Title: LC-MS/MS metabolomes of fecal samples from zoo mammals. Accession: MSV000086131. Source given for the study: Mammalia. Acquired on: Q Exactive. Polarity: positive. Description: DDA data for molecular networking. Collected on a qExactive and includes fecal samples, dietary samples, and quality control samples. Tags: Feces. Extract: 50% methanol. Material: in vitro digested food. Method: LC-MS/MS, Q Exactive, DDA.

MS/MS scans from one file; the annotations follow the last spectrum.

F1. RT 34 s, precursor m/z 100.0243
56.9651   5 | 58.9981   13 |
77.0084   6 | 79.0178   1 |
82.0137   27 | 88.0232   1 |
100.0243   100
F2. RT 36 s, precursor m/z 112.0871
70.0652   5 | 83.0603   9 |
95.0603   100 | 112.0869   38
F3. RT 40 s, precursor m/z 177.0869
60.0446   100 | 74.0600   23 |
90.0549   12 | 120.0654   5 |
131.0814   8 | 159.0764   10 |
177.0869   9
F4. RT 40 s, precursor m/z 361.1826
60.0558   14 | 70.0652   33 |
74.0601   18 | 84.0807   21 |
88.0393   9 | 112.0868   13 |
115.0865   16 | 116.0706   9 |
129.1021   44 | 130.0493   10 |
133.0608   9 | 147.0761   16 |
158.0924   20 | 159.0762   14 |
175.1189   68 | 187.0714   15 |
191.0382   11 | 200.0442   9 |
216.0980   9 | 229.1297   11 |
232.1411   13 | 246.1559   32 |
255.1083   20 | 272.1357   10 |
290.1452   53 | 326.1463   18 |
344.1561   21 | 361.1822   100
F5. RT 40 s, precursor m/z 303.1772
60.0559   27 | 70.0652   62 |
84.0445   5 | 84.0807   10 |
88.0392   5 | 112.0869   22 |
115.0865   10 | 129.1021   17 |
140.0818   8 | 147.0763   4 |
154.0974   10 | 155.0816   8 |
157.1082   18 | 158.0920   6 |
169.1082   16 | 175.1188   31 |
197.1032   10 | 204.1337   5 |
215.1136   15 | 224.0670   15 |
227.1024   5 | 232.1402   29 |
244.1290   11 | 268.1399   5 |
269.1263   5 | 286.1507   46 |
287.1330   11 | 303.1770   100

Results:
F1 (100.0243): No annotation.
F2 (112.0871): The ion is C5H10N3+. Class: Organonitrogen compounds.
Annotated peaks: 112.0869 precursor; 95.0603 C5H7N2+ (loss of NH3); 83.0603 C4H7N2+ (loss of CH3N); 70.0652 C4H8N+ (loss of CH2N2)
F3 (177.0869): The ion is C6H13N2O4+. Class: Carboxylic acids and derivatives.
Annotated peaks: 177.0869 precursor; 159.0764 C6H11N2O3+ (loss of H2O); 131.0814 C5H11N2O2+ (loss of CH2O2); 120.0654 C4H10NO3+ (loss of C2H3NO); 90.0549 C3H8NO2+ (loss of C3H5NO2); 74.0600 C3H8NO+; 60.0446 C2H6NO+
F4 (361.1826): Ion C13H25N6O6+, likely [M+H]+ of C13H24N6O6; structure open.
Annotated peaks: 361.1822 precursor; 344.1561 C13H22N5O6+ (loss of NH3); 326.1463 C13H20N5O5+ (loss of H2O + NH3); 290.1452 C10H20N5O5+ (loss of C3H5NO); 272.1357 C10H18N5O4+ (loss of C3H7NO2); 255.1083 C10H15N4O4+; 246.1559 C9H20N5O3+; 232.1411 C8H18N5O3+; 229.1297 C9H17N4O3+; 216.0980 C8H14N3O4+; 187.0714 C7H11N2O4+; 175.1189 C6H15N4O2+; 159.0762 C6H11N2O3+; 158.0924 C6H12N3O2+; 147.0761 C5H11N2O3+; 133.0608 C4H9N2O3+; 130.0493 C5H8NO3+; 129.1021 C6H13N2O+; 116.0706 C5H10NO2+; 115.0865 C5H11N2O+; 112.0868 C5H10N3+; 88.0393 C3H6NO2+; 84.0807 C5H10N+; 74.0601 C3H8NO+; 70.0652 C4H8N+
F5 (303.1772): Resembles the [M+H]+ spectrum of Arg-gly-asp (N=C(N)NCCCC(N)C(=O)NCC(=O)NC(CC(=O)O)C(=O)O, m/z 347.1674); the precursor differs by -CO2. Ion C11H23N6O4+, neutral C11H22N6O4. Treat the relationship as a lead only.
Annotated peaks: 303.1770 precursor; 286.1507 C11H20N5O4+ (loss of NH3); 244.1290 C10H18N3O4+ (loss of CH5N3); 232.1402 C8H18N5O3+ (loss of C3H5NO); 215.1136 C8H15N4O3+ (loss of C3H8N2O); 197.1032 C8H13N4O2+; 169.1082 C7H13N4O+; 157.1082 C6H13N4O+; 155.0816 C7H11N2O2+; 154.0974 C7H12N3O+; 140.0818 C6H10N3O+; 115.0865 C5H11N2O+; 112.0869 C5H10N3+; 70.0652 C4H8N+
